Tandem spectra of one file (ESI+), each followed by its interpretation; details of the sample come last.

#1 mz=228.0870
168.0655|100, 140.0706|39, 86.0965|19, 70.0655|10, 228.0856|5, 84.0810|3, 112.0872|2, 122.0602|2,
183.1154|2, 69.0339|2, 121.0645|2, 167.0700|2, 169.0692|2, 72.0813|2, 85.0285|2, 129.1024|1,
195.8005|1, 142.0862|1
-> Composition C10H14NO5+; not identified further. (p = 0.97). Retention time: 1.8 min.
Peak formulas, by exact mass: 70.0655: C4H8N+ | 140.0706: C7H10NO2+ (C3H4O3 lost) | 168.0655: C8H10NO3+ (C2H4O2 lost) | 228.0856: C10H14NO5+ precursor

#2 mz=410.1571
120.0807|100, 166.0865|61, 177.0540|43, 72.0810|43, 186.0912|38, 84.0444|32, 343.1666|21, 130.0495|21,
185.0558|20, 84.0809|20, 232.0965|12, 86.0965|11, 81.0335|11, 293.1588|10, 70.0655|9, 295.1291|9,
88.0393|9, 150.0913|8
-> C18H24N3O8+; most likely C18H23N3O8 as [M+H]+. No structure assigned. (p = 0.92). Retention time: 1.9 min.
Peak formulas, by exact mass: 70.0655: C4H8N+ | 72.0810: C4H10N+ | 81.0335: C5H5O+ | 84.0444: C4H6NO+ | 84.0809: C5H10N+ | 86.0965: C5H12N+ | 88.0393: C3H6NO2+ | 120.0807: C8H10N+ | 130.0495: C5H8NO3+ | 150.0913: C9H12NO+ | 166.0865: C9H12NO2+ | 177.0540: C10H9O3+ | 185.0558: C7H9N2O4+ | 186.0912: C12H12NO+ | 232.0965: C13H14NO3+ | 295.1291: C14H19N2O5+
Possible structures for C18H23N3O8 [M+H]+ (probability): NC(CC(=O)O)C(=O)NC(CCC(=O)NC(Cc1ccccc1)C(=O)O)C(=O)O (in silico) 0.11 | none of these 0.89

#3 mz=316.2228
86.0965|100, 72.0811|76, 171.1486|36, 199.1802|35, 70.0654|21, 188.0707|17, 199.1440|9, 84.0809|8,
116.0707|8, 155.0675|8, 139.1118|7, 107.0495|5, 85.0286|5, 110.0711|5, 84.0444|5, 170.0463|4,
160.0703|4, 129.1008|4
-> C15H30N3O4+; most likely C15H29N3O4 as [M+H]+. No structure assigned. (p = 0.98). Retention time: 1.9 min.
Peak formulas, by exact mass: 70.0654: C4H8N+ | 72.0811: C4H10N+ | 84.0444: C4H6NO+ | 84.0809: C5H10N+ | 85.0286: C4H5O2+ | 86.0965: C5H12N+ | 107.0495: C7H7O+ | 110.0711: C5H8N3+ | 116.0707: C5H10NO2+ | 139.1118: C9H15O+ | 171.1486: C9H19N2O+ | 199.1440: C10H19N2O2+ | 199.1802: C11H23N2O+
Possible structures for C15H29N3O4 [M+H]+ (probability): CC(C)C(N)C(=O)NC(C(=O)NC(C(=O)O)C(C)C)C(C)C 0.25 | none of these 0.75

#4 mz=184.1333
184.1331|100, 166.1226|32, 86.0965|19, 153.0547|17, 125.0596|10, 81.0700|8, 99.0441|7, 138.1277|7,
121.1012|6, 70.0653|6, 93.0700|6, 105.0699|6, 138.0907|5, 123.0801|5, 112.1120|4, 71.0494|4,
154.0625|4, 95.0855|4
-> Composition C10H18NO2+; not identified further. (p = 0.99). Retention time: 1.9 min.
Peak formulas, by exact mass: 70.0653: C4H8N+ | 71.0494: C4H7O+ | 81.0700: C6H9+ | 86.0965: C5H12N+ (C5H6O2 lost) | 93.0700: C7H9+ (C3H9NO2 lost) | 95.0855: C7H11+ (C3H7NO2 lost) | 99.0441: C5H7O2+ (C5H11N lost) | 105.0699: C8H9+ (C2H9NO2 lost) | 112.1120: C7H14N+ (C3H4O2 lost) | 121.1012: C9H13+ (CH5NO2 lost) | 123.0801: C8H11O+ (C2H7NO lost) | 125.0596: C7H9O2+ (C3H9N lost) | 138.0907: C8H12NO+ (C2H6O lost) | 138.1277: C9H16N+ (CH2O2 lost) | 166.1226: C10H16NO+ (H2O lost) | 184.1331: C10H18NO2+ precursor

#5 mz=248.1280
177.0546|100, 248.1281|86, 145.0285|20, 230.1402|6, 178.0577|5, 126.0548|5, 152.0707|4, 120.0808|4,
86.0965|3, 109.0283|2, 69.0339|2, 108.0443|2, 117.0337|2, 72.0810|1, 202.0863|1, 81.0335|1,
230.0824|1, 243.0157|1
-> Composition C14H18NO3+; not identified further. Likely class: Cinnamic acids and derivatives. (p = 1.00). Retention time: 1.9 min.
Peak formulas, by exact mass: 126.0548: C6H8NO2+ | 145.0285: C9H5O2+ | 177.0546: C10H9O3+ (C4H9N lost) | 248.1281: C14H18NO3+ precursor

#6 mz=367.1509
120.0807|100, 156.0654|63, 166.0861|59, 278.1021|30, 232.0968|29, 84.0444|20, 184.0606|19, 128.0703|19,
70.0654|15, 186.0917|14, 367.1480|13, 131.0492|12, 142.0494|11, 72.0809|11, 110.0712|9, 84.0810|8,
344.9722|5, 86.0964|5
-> C17H23N2O7+; most likely C17H22N2O7 as [M+H]+. No structure assigned. Likely class: Carboxylic acids and derivatives. (p = 0.95). Retention time: 1.9 min.
Peak formulas, by exact mass: 70.0654: C4H8N+ | 72.0809: C4H10N+ | 84.0444: C4H6NO+ | 84.0810: C5H10N+ | 86.0964: C5H12N+ | 120.0807: C8H10N+ | 128.0703: C6H10NO2+ | 131.0492: C9H7O+ | 142.0494: C6H8NO3+ | 156.0654: C7H10NO3+ | 166.0861: C9H12NO2+ | 184.0606: C8H10NO4+ | 186.0917: C12H12NO+ | 232.0968: C13H14NO3+ | 278.1021: C14H16NO5+ (C3H7NO2 lost) | 367.1480: C17H23N2O7+ precursor
Possible structures for C17H22N2O7 [M+H]+ (probability): CC(NC(CCC(=O)NC(Cc1ccccc1)C(=O)O)C(=O)O)C(=O)O (in silico) 0.17 | none of these 0.83

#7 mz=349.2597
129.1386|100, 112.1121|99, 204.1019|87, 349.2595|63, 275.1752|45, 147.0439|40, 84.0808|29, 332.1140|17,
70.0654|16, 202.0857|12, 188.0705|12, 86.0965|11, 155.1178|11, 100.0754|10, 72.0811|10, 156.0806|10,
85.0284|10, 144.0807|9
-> C19H33N4O2+; most likely C19H32N4O2 as [M+H]+. No structure assigned. (p = 0.95). Retention time: 2.0 min.
Peak formulas, by exact mass: 70.0654: C4H8N+ | 72.0811: C4H10N+ | 84.0808: C5H10N+ | 85.0284: C4H5O2+ | 86.0965: C5H12N+ | 100.0754: C5H10NO+ | 112.1121: C7H14N+ | 129.1386: C7H17N2+ | 144.0807: C10H10N+ | 147.0439: C9H7O2+ | 155.1178: C8H15N2O+ | 156.0806: C11H10N+ | 188.0705: C11H10NO2+ | 204.1019: C12H14NO2+ | 275.1752: C16H23N2O2+ (C3H10N2 lost) | 349.2595: C19H33N4O2+ precursor
Possible structures for C19H32N4O2 [M+H]+ (probability): NCCCNCCCCNCCCNC(=O)C=Cc1ccc(O)cc1 (in silico) 0.19 | NCCCNCCCCNCCCNC(=O)C=Cc1cccc(O)c1 0.13 | none of these 0.68

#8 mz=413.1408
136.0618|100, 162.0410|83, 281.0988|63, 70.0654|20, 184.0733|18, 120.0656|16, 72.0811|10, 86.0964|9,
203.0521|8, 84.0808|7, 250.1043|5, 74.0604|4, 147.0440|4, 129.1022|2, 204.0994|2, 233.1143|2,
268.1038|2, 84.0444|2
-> C15H20N6O8, [M+H]+: N6-Threonylcarbamoyladenosine or an isomer (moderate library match). CC(O)C(NC(=O)Nc1ncnc2c1ncn2C1OC(CO)C(O)C1O)C(=O)O. Retention time: 2.0 min.
Peak formulas, by exact mass: 74.0604: C3H8NO+ | 120.0656: C4H10NO3+ | 136.0618: C5H6N5+ | 162.0410: C6H4N5O+ | 281.0988: C10H13N6O4+

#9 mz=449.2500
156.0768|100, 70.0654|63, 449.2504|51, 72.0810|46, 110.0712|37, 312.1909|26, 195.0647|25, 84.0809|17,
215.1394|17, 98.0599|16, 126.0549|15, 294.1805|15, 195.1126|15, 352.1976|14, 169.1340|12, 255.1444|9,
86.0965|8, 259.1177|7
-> C21H33N6O5+; most likely C21H32N6O5 as [M+H]+. No structure assigned. Likely class: Polypeptides. (p = 0.94). Retention time: 2.1 min.
Peak formulas, by exact mass: 70.0654: C4H8N+ | 72.0810: C4H10N+ | 84.0809: C5H10N+ | 86.0965: C5H12N+ | 98.0599: C5H8NO+ | 110.0712: C5H8N3+ | 126.0549: C6H8NO2+ | 156.0768: C6H10N3O2+ | 169.1340: C9H17N2O+ | 195.0647: C10H11O4+ | 195.1126: C10H15N2O2+ | 215.1394: C10H19N2O3+ | 255.1444: C11H19N4O3+ | 294.1805: C15H24N3O3+ | 312.1909: C15H26N3O4+ | 352.1976: C16H26N5O4+ (C5H7NO lost) | 449.2504: C21H33N6O5+ precursor
Possible structures for C21H32N6O5 [M+H]+ (probability): CC(C)C(NC(=O)C1CCCN1C(=O)C1CCCN1)C(=O)NC(Cc1cnc[nH]1)C(=O)O (in silico) 0.22 | none of these 0.78

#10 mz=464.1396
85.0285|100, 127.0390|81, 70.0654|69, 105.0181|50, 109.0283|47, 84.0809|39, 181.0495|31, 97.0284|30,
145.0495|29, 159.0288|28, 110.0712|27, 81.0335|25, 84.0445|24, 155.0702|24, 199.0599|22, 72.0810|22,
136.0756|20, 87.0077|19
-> Composition C18H26NO13+; not identified further. Likely class: Tannins. (p = 1.00). Retention time: 2.1 min.
Peak formulas, by exact mass: 81.0335: C5H5O+ | 85.0285: C4H5O2+ | 87.0077: C3H3O3+ | 97.0284: C5H5O2+ | 105.0181: C3H5O4+ | 109.0283: C6H5O2+ | 127.0390: C6H7O3+ | 145.0495: C6H9O4+ | 155.0702: C8H11O3+ | 159.0288: C6H7O5+ | 181.0495: C9H9O4+ | 199.0599: C9H11O5+

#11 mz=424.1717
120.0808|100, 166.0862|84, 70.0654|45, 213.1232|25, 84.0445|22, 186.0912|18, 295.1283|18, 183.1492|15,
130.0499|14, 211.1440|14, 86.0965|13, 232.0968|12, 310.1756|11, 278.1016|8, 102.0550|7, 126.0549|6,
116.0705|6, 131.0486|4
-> C19H26N3O8+; most likely C19H25N3O8 as [M+H]+. No structure assigned. Likely class: Carboxylic acids and derivatives. (p = 0.95). Retention time: 2.1 min.
Peak formulas, by exact mass: 70.0654: C4H8N+ | 84.0445: C4H6NO+ | 86.0965: C5H12N+ | 102.0550: C4H8NO2+ | 116.0705: C5H10NO2+ | 120.0808: C8H10N+ | 126.0549: C6H8NO2+ | 130.0499: C5H8NO3+ | 131.0486: C9H7O+ | 166.0862: C9H12NO2+ | 183.1492: C10H19N2O+ | 186.0912: C12H12NO+ | 211.1440: C11H19N2O2+ | 213.1232: C10H17N2O3+ | 232.0968: C13H14NO3+ | 278.1016: C14H16NO5+ | 295.1283: C14H19N2O5+ | 310.1756: C15H24N3O4+
Possible structures for C19H25N3O8 [M+H]+ (probability): NC(CCC(=O)NC(CCC(=O)NC(Cc1ccccc1)C(=O)O)C(=O)O)C(=O)O (in silico) 0.17 | NC(CCC(=O)NC(CCC(=O)O)C(=O)NC(Cc1ccccc1)C(=O)O)C(=O)O (in silico) 0.03 | none of these 0.80

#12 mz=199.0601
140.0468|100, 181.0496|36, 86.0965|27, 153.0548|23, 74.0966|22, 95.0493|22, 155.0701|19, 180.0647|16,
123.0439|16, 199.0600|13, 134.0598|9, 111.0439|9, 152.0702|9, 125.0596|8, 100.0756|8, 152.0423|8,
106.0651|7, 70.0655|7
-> The ion is best explained as C9H11O5+. May be an in-source fragment of scan 10. Retention time: 2.1 min.
Peak formulas, by exact mass: 95.0493: C6H7O+ | 111.0439: C6H7O2+ (C3H4O3 lost) | 123.0439: C7H7O2+ (C2H4O3 lost) | 125.0596: C7H9O2+ (C2H2O3 lost) | 140.0468: C7H8O3+• | 153.0548: C8H9O3+ (CH2O2 lost) | 155.0701: C8H11O3+ (CO2 lost) | 181.0496: C9H9O4+ (H2O lost) | 199.0600: C9H11O5+ precursor

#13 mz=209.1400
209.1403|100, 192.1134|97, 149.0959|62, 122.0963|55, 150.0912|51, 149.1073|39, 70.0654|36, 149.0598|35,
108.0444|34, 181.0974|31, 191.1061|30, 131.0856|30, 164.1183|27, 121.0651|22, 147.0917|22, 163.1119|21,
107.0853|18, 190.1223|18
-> Precursor ion composition C10H17N4O+; no structure assigned. Retention time: 2.1 min.
Peak formulas, by exact mass: 70.0654: C4H8N+ | 107.0853: C8H11+ | 108.0444: C6H6NO+ | 121.0651: C8H9O+ (C2H8N4 lost) | 122.0963: C8H12N+ (C2H5N3O lost) | 147.0917: C9H11N2+ (CH6N2O lost) | 149.1073: C9H13N2+ (CH4N2O lost) | 150.0912: C9H12NO+ (CH5N3 lost) | 164.1183: C9H14N3+ (CH3NO lost) | 190.1223: C10H14N4+• | 191.1061: C10H13N3O+• | 192.1134: C10H14N3O+ (NH3 lost) | 209.1403: C10H17N4O+ precursor

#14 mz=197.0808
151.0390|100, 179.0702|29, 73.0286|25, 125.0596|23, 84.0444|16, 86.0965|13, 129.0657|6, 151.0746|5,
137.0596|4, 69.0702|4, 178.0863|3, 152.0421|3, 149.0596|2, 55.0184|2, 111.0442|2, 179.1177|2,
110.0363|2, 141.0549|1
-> Ion C10H13O4+; neutral C10H12O4, RDBE 5; structure open. Retention time: 2.1 min.
Peak formulas, by exact mass: 73.0286: C3H5O2+ | 125.0596: C7H9O2+ (C3H4O2 lost) | 137.0596: C8H9O2+ (C2H4O2 lost) | 151.0390: C8H7O3+ (C2H6O lost) | 151.0746: C9H11O2+ (CH2O2 lost) | 179.0702: C10H11O3+ (H2O lost)

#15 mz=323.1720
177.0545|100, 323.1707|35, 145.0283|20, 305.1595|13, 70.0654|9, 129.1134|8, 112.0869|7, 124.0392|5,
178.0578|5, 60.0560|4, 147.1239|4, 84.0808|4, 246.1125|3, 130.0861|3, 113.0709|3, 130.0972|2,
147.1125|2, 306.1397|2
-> C15H23N4O4+; most likely C15H22N4O4 as [M+H]+. No structure assigned. (p = 0.93). Retention time: 2.1 min.
Peak formulas, by exact mass: 70.0654: C4H8N+ | 112.0869: C5H10N3+ | 124.0392: C6H6NO2+ | 129.1134: C5H13N4+ | 145.0283: C9H5O2+ | 147.1239: C5H15N4O+ | 177.0545: C10H9O3+ | 323.1707: C15H23N4O4+ precursor
Possible structures for C15H22N4O4 [M+H]+ (probability): COc1cc(C=CC(=O)NCCC(O)CNC(=N)N)ccc1O (in silico) 0.11 | COc1cc(C=CC(=O)NCC(O)CCNC(=N)N)ccc1O (in silico) 0.03 | none of these 0.86

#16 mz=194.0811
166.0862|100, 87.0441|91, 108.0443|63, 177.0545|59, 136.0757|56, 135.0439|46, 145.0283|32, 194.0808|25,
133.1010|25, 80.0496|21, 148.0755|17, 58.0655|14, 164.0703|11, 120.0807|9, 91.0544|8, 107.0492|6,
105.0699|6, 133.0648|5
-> Composition C10H12NO3+; not identified further. (p = 0.99). Retention time: 2.1 min.
Peak formulas, by exact mass: 58.0655: C3H8N+ | 80.0496: C5H6N+ | 87.0441: C4H7O2+ | 91.0544: C7H7+ | 105.0699: C8H9+ (C2H3NO3 lost) | 107.0492: C7H7O+ (C3H5NO2 lost) | 108.0443: C6H6NO+ (C4H6O2 lost) | 120.0807: C8H10N+ (C2H2O3 lost) | 133.0648: C9H9O+ (CH3NO2 lost) | 135.0439: C8H7O2+ (C2H5NO lost) | 136.0757: C8H10NO+ (C2H2O2 lost) | 145.0283: C9H5O2+ (CH7NO lost) | 148.0755: C9H10NO+ (CH2O2 lost) | 164.0703: C9H10NO2+ (CH2O lost) | 166.0862: C9H12NO2+ (CO lost) | 177.0545: C10H9O3+ (NH3 lost) | 194.0808: C10H12NO3+ precursor
Possible structures (probability): 4-[2-formyl-5-(hydroxymethyl)pyrrol-1-yl]butanoic acid, O=Cc1ccc(CO)n1CCCC(=O)O as [M+H-H2O]+ 0.49 | CCC1C(=O)OCc2ccc(C=O)n21 as [M+H]+ 0.09 | none of these 0.42

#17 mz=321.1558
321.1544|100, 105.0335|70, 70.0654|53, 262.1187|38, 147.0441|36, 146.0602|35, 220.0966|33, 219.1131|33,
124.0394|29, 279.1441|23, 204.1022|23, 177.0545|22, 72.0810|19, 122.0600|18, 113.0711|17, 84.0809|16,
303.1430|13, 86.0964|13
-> Tentative composition C15H21N4O4+. This ion alone may not settle the call. (p = 0.51). Retention time: 2.2 min.
Peak formulas, by exact mass: 70.0654: C4H8N+ | 72.0810: C4H10N+ | 84.0809: C5H10N+ | 86.0964: C5H12N+ | 105.0335: C7H5O+ | 113.0711: C5H9N2O+ | 122.0600: C7H8NO+ | 124.0394: C6H6NO2+ | 146.0602: C9H8NO+ | 147.0441: C9H7O2+ | 177.0545: C10H9O3+ | 204.1022: C12H14NO2+ | 219.1131: C12H15N2O2+ | 220.0966: C12H14NO3+ | 262.1187: C13H16N3O3+ (C2H5NO lost) | 279.1441: C13H19N4O3+ (C2H2O lost) | 321.1544: C15H21N4O4+ precursor

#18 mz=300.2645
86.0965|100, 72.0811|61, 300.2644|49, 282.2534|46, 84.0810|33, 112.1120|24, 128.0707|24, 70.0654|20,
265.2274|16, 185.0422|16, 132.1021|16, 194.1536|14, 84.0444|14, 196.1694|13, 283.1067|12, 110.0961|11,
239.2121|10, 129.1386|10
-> Ion C16H34N3O2+; neutral C16H33N3O2, RDBE 2; structure open. Retention time: 2.2 min.
Peak formulas, by exact mass: 70.0654: C4H8N+ | 72.0811: C4H10N+ | 84.0444: C4H6NO+ | 84.0810: C5H10N+ | 86.0965: C5H12N+ | 110.0961: C7H12N+ | 112.1120: C7H14N+ | 128.0707: C6H10NO2+ | 129.1386: C7H17N2+ | 132.1021: C6H14NO2+ | 196.1694: C12H22NO+ | 239.2121: C14H27N2O+ (C2H7NO lost) | 265.2274: C16H29N2O+ (H2O + NH3 lost) | 282.2534: C16H32N3O+ (H2O lost) | 300.2644: C16H34N3O2+ precursor

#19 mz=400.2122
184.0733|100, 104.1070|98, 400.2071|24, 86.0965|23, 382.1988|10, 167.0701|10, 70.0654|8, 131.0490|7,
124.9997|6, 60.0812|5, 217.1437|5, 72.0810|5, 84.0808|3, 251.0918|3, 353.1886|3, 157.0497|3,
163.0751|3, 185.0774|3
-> C23H30NO5+ fits the precursor and fragments; [M+H]+ of C23H29NO5. Structure not assigned. Retention time: 2.2 min.
Peak formulas, by exact mass: 60.0812: C3H10N+ | 70.0654: C4H8N+ | 72.0810: C4H10N+ | 86.0965: C5H12N+ | 104.1070: C5H14NO+ | 131.0490: C9H7O+ | 167.0701: C9H11O3+ | 184.0733: C9H12O4+• | 217.1437: C11H21O4+ | 400.2071: C23H30NO5+ precursor

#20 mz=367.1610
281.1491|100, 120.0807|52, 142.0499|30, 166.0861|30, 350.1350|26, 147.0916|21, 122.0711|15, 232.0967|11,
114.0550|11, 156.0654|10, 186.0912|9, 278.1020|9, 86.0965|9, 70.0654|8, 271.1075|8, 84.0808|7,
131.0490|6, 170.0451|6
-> Composition C16H23N4O6+; not identified further. (p = 0.97). Retention time: 2.3 min.
Peak formulas, by exact mass: 70.0654: C4H8N+ | 84.0808: C5H10N+ | 86.0965: C5H12N+ | 114.0550: C5H8NO2+ | 120.0807: C8H10N+ | 122.0711: C6H8N3+ | 131.0490: C9H7O+ | 142.0499: C6H8NO3+ | 147.0916: C9H11N2+ | 156.0654: C7H10NO3+ | 166.0861: C9H12NO2+ | 170.0451: C7H8NO4+ | 186.0912: C12H12NO+ | 232.0967: C13H14NO3+ | 271.1075: C15H15N2O3+ (CH8N2O3 lost) | 278.1020: C14H16NO5+ (C2H7N3O lost) | 281.1491: C14H21N2O4+ (C2H2N2O2 lost) | 350.1350: C16H20N3O6+ (NH3 lost)

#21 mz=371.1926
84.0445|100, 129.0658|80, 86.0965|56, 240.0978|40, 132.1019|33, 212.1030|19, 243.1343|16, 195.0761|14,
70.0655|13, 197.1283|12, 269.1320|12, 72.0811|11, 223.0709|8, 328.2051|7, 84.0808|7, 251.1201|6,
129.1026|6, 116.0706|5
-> C16H27N4O6+; most likely C16H26N4O6 as [M+H]+. No structure assigned. (p = 0.80). Retention time: 2.3 min.
Peak formulas, by exact mass: 70.0655: C4H8N+ | 72.0811: C4H10N+ | 84.0445: C4H6NO+ | 84.0808: C5H10N+ | 86.0965: C5H12N+ | 116.0706: C5H10NO2+ | 129.0658: C5H9N2O2+ | 129.1026: C6H13N2O+ | 132.1019: C6H14NO2+ | 195.0761: C9H11N2O3+ | 197.1283: C10H17N2O2+ | 212.1030: C9H14N3O3+ | 223.0709: C10H11N2O4+ | 240.0978: C10H14N3O4+ | 243.1343: C11H19N2O4+
Possible structures for C16H26N4O6 [M+H]+ (probability): CC(C)CC(NC(=O)C(CCC(N)=O)NC(=O)C1CCC(=O)N1)C(=O)O (in silico) 0.09 | CCC(C)C(NC(=O)C(CCC(N)=O)NC(=O)C1CCC(=O)N1)C(=O)O (in silico) 0.03 | none of these 0.88

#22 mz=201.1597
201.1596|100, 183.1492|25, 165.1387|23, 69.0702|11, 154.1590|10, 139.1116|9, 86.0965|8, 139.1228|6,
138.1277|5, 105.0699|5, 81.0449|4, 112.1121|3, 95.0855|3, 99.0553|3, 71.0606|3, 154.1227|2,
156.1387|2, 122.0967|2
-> C10H21N2O2+; most likely C10H20N2O2 as [M+H]+. No structure assigned. (p = 0.73). Retention time: 2.3 min.
Peak formulas, by exact mass: 69.0702: C5H9+ | 71.0606: C3H7N2+ | 81.0449: C4H5N2+ | 86.0965: C5H12N+ | 95.0855: C7H11+ | 99.0553: C4H7N2O+ | 105.0699: C8H9+ (C2H12N2O2 lost) | 112.1121: C7H14N+ (C3H7NO2 lost) | 122.0967: C8H12N+ (C2H9NO2 lost) | 138.1277: C9H16N+ (CH5NO2 lost) | 139.1116: C9H15O+ (CH6N2O lost) | 139.1228: C8H15N2+ (C2H6O2 lost) | 154.1227: C9H16NO+ (CH5NO lost) | 156.1387: C9H18NO+ (CH3NO lost) | 165.1387: C10H17N2+ (2 H2O lost) | 183.1492: C10H19N2O+ (H2O lost) | 201.1596: C10H21N2O2+ precursor

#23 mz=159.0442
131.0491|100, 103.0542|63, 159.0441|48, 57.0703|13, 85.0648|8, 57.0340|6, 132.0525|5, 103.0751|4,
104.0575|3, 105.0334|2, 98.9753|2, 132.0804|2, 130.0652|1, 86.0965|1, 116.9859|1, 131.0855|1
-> Composition C10H7O2+; not identified further. (p = 1.00). Retention time: 2.3 min.
Peak formulas, by exact mass: 103.0542: C8H7+ (C2O2 lost) | 131.0491: C9H7O+ (CO lost) | 159.0441: C10H7O2+ precursor
Possible structures for C10H6O2 [M+H]+ (probability): 1,4-Naphthoquinone, O=C1C=CC(=O)c2ccccc21 0.30 | 1,2-Naphthoquinone, O=C1C=Cc2ccccc2C1=O 0.21 | 3-methylideneindene-1,2-dione, C=C1C(=O)C(=O)c2ccccc21 0.03 | none of these 0.46

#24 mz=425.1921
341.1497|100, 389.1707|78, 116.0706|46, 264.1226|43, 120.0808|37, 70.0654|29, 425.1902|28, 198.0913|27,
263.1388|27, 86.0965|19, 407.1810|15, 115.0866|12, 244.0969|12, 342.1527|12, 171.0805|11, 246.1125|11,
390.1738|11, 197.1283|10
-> C20H29N2O8+; most likely C20H28N2O8 as [M+H]+. No structure assigned. Likely class: Carboxylic acids and derivatives. (p = 0.94). Retention time: 2.4 min.
Peak formulas, by exact mass: 70.0654: C4H8N+ | 86.0965: C5H12N+ | 115.0866: C5H11N2O+ | 116.0706: C5H10NO2+ | 120.0808: C8H10N+ | 171.0805: C12H11O+ | 197.1283: C10H17N2O2+ | 198.0913: C13H12NO+ | 244.0969: C14H14NO3+ | 246.1125: C14H16NO3+ | 263.1388: C14H19N2O3+ | 264.1226: C14H18NO4+ | 341.1497: C19H21N2O4+ (CH8O4 lost) | 389.1707: C20H25N2O6+ (2 H2O lost) | 407.1810: C20H27N2O7+ (H2O lost) | 425.1902: C20H29N2O8+ precursor
Possible structures for C20H28N2O8 [M+H]+ (probability): O=C(CNC(Cc1ccccc1)C(=O)N1CCCC1C(=O)O)C(O)C(O)C(O)CO (in silico) 0.13 | O=C(O)C1CCCN1C(=O)C(Cc1ccccc1)NCC1(O)OC(CO)C(O)C1O (in silico) 0.04 | none of these 0.83

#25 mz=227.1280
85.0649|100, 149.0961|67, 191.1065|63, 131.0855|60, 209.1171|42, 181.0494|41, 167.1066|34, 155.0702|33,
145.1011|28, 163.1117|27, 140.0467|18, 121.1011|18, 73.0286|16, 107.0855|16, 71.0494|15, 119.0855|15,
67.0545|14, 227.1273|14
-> Composition C12H19O4+; not identified further. Likely class: Fatty Acyls. (p = 1.00). Retention time: 2.4 min.
Peak formulas, by exact mass: 67.0545: C5H7+ | 71.0494: C4H7O+ | 73.0286: C3H5O2+ | 85.0649: C5H9O+ | 107.0855: C8H11+ | 119.0855: C9H11+ | 121.1011: C9H13+ | 131.0855: C10H11+ (C2H8O4 lost) | 140.0467: C7H8O3+• | 145.1011: C11H13+ (CH6O4 lost) | 149.0961: C10H13O+ (C2H6O3 lost) | 155.0702: C8H11O3+ (C4H8O lost) | 163.1117: C11H15O+ (CH2O2 + H2O lost) | 167.1066: C10H15O2+ (C2H4O2 lost) | 191.1065: C12H15O2+ (2 H2O lost) | 209.1171: C12H17O3+ (H2O lost) | 227.1273: C12H19O4+ precursor

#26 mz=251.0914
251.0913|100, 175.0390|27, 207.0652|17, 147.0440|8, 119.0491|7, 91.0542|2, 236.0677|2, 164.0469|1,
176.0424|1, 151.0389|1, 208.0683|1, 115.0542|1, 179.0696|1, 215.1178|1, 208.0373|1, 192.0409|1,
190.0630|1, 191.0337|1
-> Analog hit: Sinapic acid | COc1cc(C=CC(=O)O)cc(OC)c1O | [M+H]+ | delta +26.0157 | +C2H2. So [M+H]+ of C13H14O5. The scaffold is a hypothesis. Retention time: 2.4 min.
Peak formulas, by exact mass: 115.0542: C9H7+ | 119.0491: C8H7O+ | 147.0440: C9H7O2+ | 151.0389: C8H7O3+ | 175.0390: C10H7O3+ (C3H8O2 lost) | 179.0696: C10H11O3+ (C3H4O2 lost) | 207.0652: C11H11O4+ (C2H4O lost) | 251.0913: C13H15O5+ precursor

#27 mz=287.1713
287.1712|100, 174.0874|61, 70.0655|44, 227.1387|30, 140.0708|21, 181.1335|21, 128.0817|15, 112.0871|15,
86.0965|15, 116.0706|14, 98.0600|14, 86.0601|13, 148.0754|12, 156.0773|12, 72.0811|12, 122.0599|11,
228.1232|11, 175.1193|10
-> C12H23N4O4+; most likely C12H22N4O4 as [M+H]+. No structure assigned. (p = 0.95). Retention time: 2.4 min.
Peak formulas, by exact mass: 70.0655: C4H8N+ | 72.0811: C4H10N+ | 86.0601: C4H8NO+ | 86.0965: C5H12N+ | 98.0600: C5H8NO+ | 112.0871: C5H10N3+ | 116.0706: C5H10NO2+ | 122.0599: C7H8NO+ | 128.0817: C5H10N3O+ | 140.0708: C7H10NO2+ | 148.0754: C9H10NO+ | 156.0773: C6H10N3O2+ | 174.0874: C6H12N3O3+ | 175.1193: C6H15N4O2+ | 181.1335: C10H17N2O+ | 227.1387: C11H19N2O3+ (CH4N2O lost) | 228.1232: C11H18NO4+ (CH5N3 lost) | 287.1712: C12H23N4O4+ precursor

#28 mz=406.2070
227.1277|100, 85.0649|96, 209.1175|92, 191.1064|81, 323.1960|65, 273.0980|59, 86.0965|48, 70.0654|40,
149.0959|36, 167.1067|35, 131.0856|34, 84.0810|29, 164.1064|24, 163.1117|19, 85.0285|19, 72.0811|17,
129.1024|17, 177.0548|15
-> Composition C18H32NO9+; not identified further. (p = 1.00). Retention time: 2.4 min.
Peak formulas, by exact mass: 85.0285: C4H5O2+ | 85.0649: C5H9O+ | 131.0856: C10H11+ | 149.0959: C10H13O+ | 163.1117: C11H15O+ | 164.1064: C10H14NO+ | 167.1067: C10H15O2+ | 177.0548: C10H9O3+ | 191.1064: C12H15O2+ | 209.1175: C12H17O3+ | 227.1277: C12H19O4+

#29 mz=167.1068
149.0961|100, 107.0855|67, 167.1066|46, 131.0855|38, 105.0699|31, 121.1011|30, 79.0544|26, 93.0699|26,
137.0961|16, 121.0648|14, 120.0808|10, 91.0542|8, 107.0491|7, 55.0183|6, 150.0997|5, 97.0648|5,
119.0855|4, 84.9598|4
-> Composition C10H15O2+; not identified further. Possibly formed in the source. (p = 1.00). Retention time: 2.4 min.
Peak formulas, by exact mass: 55.0183: C3H3O+ | 79.0544: C6H7+ (C4H8O2 lost) | 91.0542: C7H7+ (C3H8O2 lost) | 93.0699: C7H9+ (C3H6O2 lost) | 97.0648: C6H9O+ (C4H6O lost) | 105.0699: C8H9+ (C2H6O2 lost) | 107.0491: C7H7O+ (C3H8O lost) | 107.0855: C8H11+ (C2H4O2 lost) | 119.0855: C9H11+ (CH4O2 lost) | 121.0648: C8H9O+ (C2H6O lost) | 121.1011: C9H13+ (CH2O2 lost) | 131.0855: C10H11+ (2 H2O lost) | 137.0961: C9H13O+ (CH2O lost) | 149.0961: C10H13O+ (H2O lost) | 167.1066: C10H15O2+ precursor

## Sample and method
Source given for the study: C57BL/6N
MS platform: Q Exactive
Time: surgery
Extract: methanol-water (1:1)
Latitude and longitude as deposited: 42.06 N, 87.67 W
Material: control food
Method: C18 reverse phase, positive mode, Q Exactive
Dataset: ONR Primary - Stool
Tags: sleep, GNPS, ONR, Stool, Metabolomics
Accession: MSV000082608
